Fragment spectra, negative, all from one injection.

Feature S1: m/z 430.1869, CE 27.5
127.0401   100 <C6H7O3->
302.1396   55 <C17H20NO4->
112.0166   49 <C5H4O3-•>
144.0064   15 <C5H4O5-•>
55.0187   15 <C3H3O->
59.0138   7 <C2H3O2->
190.0874   7 <C11H12NO2->
69.0757   4
303.1424   3
184.0978   3
130.0875   3
258.1497   3
61.9882   3
430.1867   3 <precursor>
Composition C23H28NO7-; not identified further.

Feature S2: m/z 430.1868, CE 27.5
127.0401   100 <C6H7O3->
302.1395   61 <C17H20NO4->
112.0166   43 <C5H4O3-•>
144.0063   20 <C5H4O5-•>
55.0188   17 <C3H3O->
190.0871   8 <C11H12NO2->
430.1890   5 <precursor>
303.1438   3
258.1489   3
336.1592   3
84.0217   3
354.1689   2
128.0436   2
120.0126   2
Composition C23H28NO7-; not identified further.

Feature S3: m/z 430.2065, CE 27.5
59.0138   100 <C2H3O2->
139.0401   50 <C7H7O3->
73.0295   18 <C3H5O2->
71.0138   16 <C3H3O2->
101.0244   16 <C4H5O3->
89.0244   15 <C3H5O3->
113.0245   13 <C5H5O3->
60.0172   8
161.0453   7 <C6H9O5->
119.0348   6 <C4H7O4->
387.2015   5 <C19H31O8- (HNCO lost)>
102.0279   5
85.0293   5 <C4H5O2->
95.0503   5 <C6H7O->
Composition C20H32NO9-; not identified further.

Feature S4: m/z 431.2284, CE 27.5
59.0138   100 <C2H3O2->
71.0137   5 <C3H3O2->
389.2179   4 <C19H33O8- (C2H2O lost)>
101.0244   4 <C4H5O3->
113.0244   3
89.0244   3
371.2073   3
161.0454   2
Composition C21H35O9-; not identified further.

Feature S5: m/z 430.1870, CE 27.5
430.1869   100 <precursor>
139.0036   18
115.0400   16 <C5H7O3->
127.0400   14 <C6H7O3->
412.1775   6 <C23H26NO6- (H2O lost)>
139.0402   6 <C7H7O3->
55.0187   5 <C3H3O->
368.1861   5 <C22H26NO4- (CH2O3 lost)>
112.0166   5 <C5H4O3-•>
71.0502   5 <C4H7O->
95.0139   5 <C5H3O2->
238.1235   4 <C16H16NO->
87.0449   4 <C4H7O2->
124.0165   4 <C6H4O3-•>
Composition C23H28NO7-; not identified further.

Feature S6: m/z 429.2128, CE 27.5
59.0138   100 <C2H3O2->
89.0244   15 <C3H5O3->
71.0138   10 <C3H3O2->
101.0243   6 <C4H5O3->
119.0350   6 <C4H7O4->
113.0245   5 <C5H5O3->
179.0557   5 <C6H11O6->
137.0969   3
61.9882   3
161.0456   2
Ion C21H33O9-, likely [M-H]- of C21H34O9; structure open.

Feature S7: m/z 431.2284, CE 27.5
59.0138   100 <C2H3O2->
71.0138   6 <C3H3O2->
89.0245   5 <C3H5O3->
371.2066   5 <C19H31O7- (C2H4O2 lost)>
101.0244   4 <C4H5O3->
154.0145   4
161.0457   4
113.0246   3
119.0350   3
155.0186   2
85.0293   2
179.0565   2
Composition C21H35O9-; not identified further.

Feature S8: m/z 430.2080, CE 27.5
169.0871   100 <C9H13O3->
352.1765   31 <C18H26NO6- (C2H6O3 lost)>
59.0138   22 <C2H3O2->
266.1396   12 <C14H20NO4->
248.1291   10 <C14H18NO3->
61.9883   9
220.1339   5 <C13H18NO2->
210.1136   4
152.0117   3
108.0215   3
170.0905   3
316.0751   3
153.0188   3
109.0294   2
Best ion formula, uncertain: C20H32NO9-.

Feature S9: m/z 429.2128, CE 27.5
59.0138   100 <C2H3O2->
71.0138   5 <C3H3O2->
369.1918   5 <C19H29O7- (C2H4O2 lost)>
127.0402   4 <C6H7O3->
101.0244   4 <C4H5O3->
89.0244   3
113.0245   3
387.2020   3
85.0295   2
302.1403   2
73.0294   2
Ion C21H33O9-, likely [M-H]- of C21H34O9; structure open.

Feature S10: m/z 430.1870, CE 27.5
430.1870   100 <precursor>
415.1649   7 <C22H25NO7-•>
400.1771   5 <C22H26NO6- (CH2O lost)>
59.0137   4 <C2H3O2->
354.1717   4 <C21H24NO4- (C2H4O3 lost)>
61.9882   3
68.9982   3 <C3HO2->
316.1179   2
73.0296   2 <C3H5O2->
324.1617   2 <C20H22NO3->
125.0971   2 <C8H13O->
127.0404   2 <C6H7O3->
141.0196   1 <C6H5O4->
214.0859   1
Composition C23H28NO7-; not identified further.

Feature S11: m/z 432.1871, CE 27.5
61.9883   100
59.0138   26 <C2H3O2->
139.0401   10 <C7H7O3->
269.0416   4
71.0138   3
101.0245   2
372.2106   2
113.0245   2
Best ion formula, uncertain: C19H30NO10-.

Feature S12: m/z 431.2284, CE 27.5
59.0138   100 <C2H3O2->
139.0401   32 <C7H7O3->
71.0138   7 <C3H3O2->
61.9883   5
113.0244   5 <C5H5O3->
89.0244   4 <C3H5O3->
101.0245   4 <C4H5O3->
95.0501   3
73.0294   3
161.0456   3
85.0295   2
227.0720   2
119.0353   2
Composition C21H35O9-; not identified further.

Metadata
Study organism: Stemona japonica
Instrument: Q Exactive
Dataset: Reference metabolome of Stemona japonica, several tissues, redundant spectra removed
